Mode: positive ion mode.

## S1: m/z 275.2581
57.070 <31> C4H9+
59.050 <100> C3H7O+
69.070 <6> C5H9+
71.086 <63> C5H11+
83.086 <3>
85.102 <47> C6H13+
117.091 <5> C6H13O2+
Assignment: Likely formula C16H34O3 ([M+H]+, ion C16H35O3+). Eluted at 308 s. Energy setting: 35.
Ranked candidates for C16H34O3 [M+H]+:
  1-(1-decoxypropan-2-yloxy)propan-2-ol, CCCCCCCCCCOCC(C)OCC(C)O, p=0.11
  CC(C)CCCC(C)CCOCC(C)OCC(C)O (in silico), p=0.08
  not listed, p=0.81

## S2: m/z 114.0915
55.018 <2> C3H3O+ (C3H9N lost)
55.055 <5> C4H7+ (C2H5NO lost)
67.055 <1> C5H7+ (CH5NO lost)
68.050 <2> C4H6N+ (C2H6O lost)
69.070 <11> C5H9+ (CH3NO lost)
71.050 <1> C4H7O+ (C2H5N lost)
72.081 <1> C4H10N+ (C2H2O lost)
77.039 <2>
79.055 <14> C6H7+ (H2O + NH3 lost)
96.081 <7> C6H10N+ (H2O lost)
97.065 <2> C6H9O+ (NH3 lost)
114.092 <100> precursor
Assignment: The ion is C6H12NO+. Eluted at 308 s. Energy setting: 35.

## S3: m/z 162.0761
70.066 <10> C4H8N+ (C2H4O4 lost)
73.029 <100> C3H5O2+ (C3H7NO2 lost)
116.071 <23> C5H10NO2+ (CH2O2 lost)
162.077 <3> precursor
Assignment: The ion is C6H12NO4+. Eluted at 308 s. Energy setting: 35.

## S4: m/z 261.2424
57.070 <38> C4H9+
59.050 <100> C3H7O+
71.086 <25> C5H11+
84.045 <7>
85.102 <18> C6H13+
86.097 <5>
103.076 <29> C5H11O2+
106.048 <2>
132.102 <5>
197.129 <5>
235.190 <2>
Assignment: Likely formula C15H32O3 ([M+H]+, ion C15H33O3+). Class: Organooxygen compounds. Eluted at 308 s. Energy setting: 35.
Ranked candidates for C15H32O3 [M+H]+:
  1-[2-(2-methoxyethoxy)ethoxy]decane, CCCCCCCCCCOCCOCCOC, p=0.45
  not listed, p=0.55

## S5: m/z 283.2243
52.009 <5>
53.081 <5>
55.055 <7> C4H7+
57.070 <12> C4H9+
69.070 <10> C5H9+
71.086 <9> C5H11+
93.070 <7> C7H9+
95.086 <6> C7H11+
97.101 <7> C7H13+
100.069 <6>
120.995 <7>
130.851 <6>
149.133 <7> C11H17+
189.131 <6>
236.759 <5>
265.292 <5>
283.226 <100> precursor
Assignment: Likely formula C15H32O3 ([M+Na]+, ion C15H32NaO3+). Class: Organooxygen compounds. This ion alone may not settle the call. Eluted at 309 s. Energy setting: 35.

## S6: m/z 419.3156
50.059 <3>
57.070 <28> C4H9+
71.086 <63> C5H11+
85.102 <38> C6H13+
86.097 <4>
96.874 <3>
96.891 <4>
141.003 <3>
149.024 <100> C8H5O3+
151.876 <4>
167.034 <4>
261.209 <4>
Assignment: Ion C26H43O4+; neutral C26H42O4, RDBE 6; structure open. Eluted at 310 s. Energy setting: 35.

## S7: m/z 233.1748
57.034 <100> C3H5O+
59.050 <34> C3H7O+
72.045 <19>
80.082 <5>
81.070 <6> C6H9+
99.081 <6> C6H11O+
110.971 <5>
115.076 <8> C6H11O2+
134.089 <5>
135.148 <5>
141.066 <20>
181.874 <4>
187.072 <6>
Assignment: The ion is C12H25O4+. Eluted at 310 s. Energy setting: 35.

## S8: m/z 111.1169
51.897 <33>
55.054 <77> C4H7+ (C4H8 lost)
69.070 <100> C5H9+ (C3H6 lost)
Assignment: The ion is C8H15+. Eluted at 310 s. Energy setting: 35.
Ranked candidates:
  1-Octen-3-ol, C=CC(O)CCCCC as [M+H-H2O]+, p=0.15
  5-methyl-4-methylidenehex-1-ene, C=CCC(=C)C(C)C as [M+H]+, p=0.06
  2-Octen-4-ol, CC=CC(O)CCCC as [M+H-H2O]+, p=0.03
  not listed, p=0.76

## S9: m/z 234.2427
55.908 <5>
57.034 <9> C3H5O+
57.070 <42> C4H9+
59.050 <100> C3H7O+
71.086 <27> C5H11+
73.029 <48>
85.102 <25> C6H13+
121.952 <5>
168.086 <5>
188.092 <11>
195.192 <6>
209.845 <5>
Assignment: Likely formula C13H28O2 ([M+NH4]+, ion C13H32NO2+). Class: Organooxygen compounds. Eluted at 311 s. Energy setting: 35.

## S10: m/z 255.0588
55.054 <50> C4H7+
57.070 <80> C4H9+
67.055 <47> C5H7+
69.070 <100> C5H9+
71.086 <46> C5H11+
79.054 <37> C6H7+
81.070 <50> C6H9+
83.086 <48> C6H11+
95.086 <30> C7H11+
107.086 <26>
111.118 <31>
121.102 <41>
140.032 <68> C4H7NNaO3+
243.011 <25>
255.060 <71> precursor
Assignment: The ion is C8H12N2NaO6+. Class: Carboxylic acids and derivatives. This ion alone may not settle the call. Eluted at 311 s. Energy setting: 35.

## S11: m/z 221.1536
55.055 <38> C4H7+
57.070 <100> C4H9+
67.055 <27> C5H7+
69.070 <31> C5H9+
79.055 <17> C6H7+
81.070 <49> C6H9+
83.049 <19> C5H7O+
83.086 <39> C6H11+
91.055 <27> C7H7+
93.070 <22> C7H9+
95.086 <30> C7H11+
105.070 <27> C8H9+
107.086 <35> C8H11+
109.065 <30> C7H9O+
109.102 <87> C8H13+
111.081 <87> C7H11O+
119.086 <31> C9H11+
121.065 <52> C8H9O+
123.081 <15> C8H11O+ (C6H10O lost)
133.102 <24> C10H13+ (C4H8O2 lost)
135.081 <21> C9H11O+ (C5H10O lost)
137.097 <58> C9H13O+ (C5H8O lost)
151.112 <18> C10H15O+ (C4H6O lost)
153.092 <37> C9H13O2+ (C5H8 lost)
165.092 <45> C10H13O2+ (C4H8 lost)
175.149 <31> C13H19+ (CH2O2 lost)
193.160 <57> C13H21O+ (CO lost)
221.154 <34> precursor
Assignment: The ion is C14H21O2+. Eluted at 312 s. Energy setting: 35.

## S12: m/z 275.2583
57.070 <30> C4H9+
59.050 <100> C3H7O+
69.070 <5> C5H9+
71.086 <63> C5H11+
83.086 <3>
85.102 <45> C6H13+
97.102 <3>
117.091 <8> C6H13O2+
135.102 <2>
Assignment: Likely formula C16H34O3 ([M+H]+, ion C16H35O3+). Eluted at 313 s. Energy setting: 35.
Ranked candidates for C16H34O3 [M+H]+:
  1-(1-decoxypropan-2-yloxy)propan-2-ol, CCCCCCCCCCOCC(C)OCC(C)O, p=0.11
  CC(C)CCCC(C)CCOCC(C)OCC(C)O (in silico), p=0.08
  not listed, p=0.81

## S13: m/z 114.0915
55.018 <2> C3H3O+ (C3H9N lost)
55.055 <6> C4H7+ (C2H5NO lost)
67.055 <3> C5H7+ (CH5NO lost)
68.050 <2> C4H6N+ (C2H6O lost)
69.070 <13> C5H9+ (CH3NO lost)
79.055 <12> C6H7+ (H2O + NH3 lost)
81.113 <1>
86.097 <1> C5H12N+ (CO lost)
96.081 <8> C6H10N+ (H2O lost)
97.065 <3> C6H9O+ (NH3 lost)
114.092 <100> precursor
Assignment: The ion is C6H12NO+. Eluted at 313 s. Energy setting: 35.

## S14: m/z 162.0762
70.066 <10> C4H8N+ (C2H4O4 lost)
73.029 <100> C3H5O2+ (C3H7NO2 lost)
116.071 <23> C5H10NO2+ (CH2O2 lost)
162.077 <4> precursor
Assignment: The ion is C6H12NO4+. Eluted at 314 s. Energy setting: 35.

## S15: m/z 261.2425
57.070 <37> C4H9+
59.050 <100> C3H7O+
60.946 <2>
71.086 <30> C5H11+
85.102 <21> C6H13+
103.076 <35> C5H11O2+
127.970 <2>
174.984 <2>
190.875 <2>
204.008 <2>
222.780 <2>
252.755 <2>
Assignment: Likely formula C15H32O3 ([M+H]+, ion C15H33O3+). Class: Organooxygen compounds. Eluted at 314 s. Energy setting: 35.
Ranked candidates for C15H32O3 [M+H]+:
  1-[2-(2-methoxyethoxy)ethoxy]decane, CCCCCCCCCCOCCOCCOC, p=0.45
  not listed, p=0.55

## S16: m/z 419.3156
54.022 <3>
57.070 <26> C4H9+
71.086 <53> C5H11+
85.102 <34> C6H13+
86.097 <5>
149.024 <100> C8H5O3+
167.035 <4>
183.075 <4>
194.171 <3>
332.965 <4>
395.181 <3>
Assignment: Ion C26H43O4+; neutral C26H42O4, RDBE 6; structure open. Eluted at 315 s. Energy setting: 35.

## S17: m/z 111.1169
55.054 <70> C4H7+ (C4H8 lost)
69.070 <100> C5H9+ (C3H6 lost)
91.055 <46>
93.070 <37>
Assignment: The ion is C8H15+. Eluted at 315 s. Energy setting: 35.

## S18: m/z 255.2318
55.054 <51> C4H7+
57.070 <77> C4H9+
67.055 <34> C5H7+
69.070 <100> C5H9+
81.070 <48> C6H9+
83.086 <75> C6H11+
83.951 <28>
91.903 <27>
93.070 <42> C7H9+
95.086 <36> C7H11+
97.065 <43> C6H9O+
97.101 <49> C7H13+
121.102 <32> C9H13+
135.117 <39> C10H15+
140.032 <41>
163.149 <25>
185.069 <27>
225.043 <38>
243.258 <25>
Assignment: The ion is C16H31O2+. Class: Fatty Acyls. Eluted at 316 s. Energy setting: 35.

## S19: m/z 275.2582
57.070 <28> C4H9+
59.050 <100> C3H7O+
69.070 <6> C5H9+
71.086 <66> C5H11+
85.102 <49> C6H13+
99.117 <2>
117.091 <5> C6H13O2+
Assignment: Likely formula C16H34O3 ([M+H]+, ion C16H35O3+). Eluted at 318 s. Energy setting: 35.
Ranked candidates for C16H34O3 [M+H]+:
  1-(1-decoxypropan-2-yloxy)propan-2-ol, CCCCCCCCCCOCC(C)OCC(C)O, p=0.11
  CC(C)CCCC(C)CCOCC(C)OCC(C)O (in silico), p=0.08
  not listed, p=0.81

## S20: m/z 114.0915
55.018 <2> C3H3O+ (C3H9N lost)
55.055 <6> C4H7+ (C2H5NO lost)
61.093 <1>
67.054 <2> C5H7+ (CH5NO lost)
68.050 <1> C4H6N+ (C2H6O lost)
69.070 <12> C5H9+ (CH3NO lost)
72.054 <1>
77.039 <1>
79.055 <15> C6H7+ (H2O + NH3 lost)
86.973 <1>
95.049 <2>
96.081 <7> C6H10N+ (H2O lost)
97.065 <3> C6H9O+ (NH3 lost)
114.092 <100> precursor
Assignment: The ion is C6H12NO+. Eluted at 319 s. Energy setting: 35.

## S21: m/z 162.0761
70.066 <9> C4H8N+ (C2H4O4 lost)
73.029 <100> C3H5O2+ (C3H7NO2 lost)
116.071 <24> C5H10NO2+ (CH2O2 lost)
162.077 <4> precursor
Assignment: The ion is C6H12NO4+. Eluted at 319 s. Energy setting: 35.

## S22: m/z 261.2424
57.070 <40> C4H9+
59.050 <100> C3H7O+
71.086 <27> C5H11+
85.102 <19> C6H13+
97.989 <3>
103.076 <36> C5H11O2+
121.086 <3>
Assignment: Likely formula C15H32O3 ([M+H]+, ion C15H33O3+). Class: Organooxygen compounds. Eluted at 319 s. Energy setting: 35.
Ranked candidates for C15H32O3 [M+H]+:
  1-[2-(2-methoxyethoxy)ethoxy]decane, CCCCCCCCCCOCCOCCOC, p=0.45
  not listed, p=0.55

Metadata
Species: Vibrio cholerae
Mass spectrometer: Thermo Fusion Orbitrap
Study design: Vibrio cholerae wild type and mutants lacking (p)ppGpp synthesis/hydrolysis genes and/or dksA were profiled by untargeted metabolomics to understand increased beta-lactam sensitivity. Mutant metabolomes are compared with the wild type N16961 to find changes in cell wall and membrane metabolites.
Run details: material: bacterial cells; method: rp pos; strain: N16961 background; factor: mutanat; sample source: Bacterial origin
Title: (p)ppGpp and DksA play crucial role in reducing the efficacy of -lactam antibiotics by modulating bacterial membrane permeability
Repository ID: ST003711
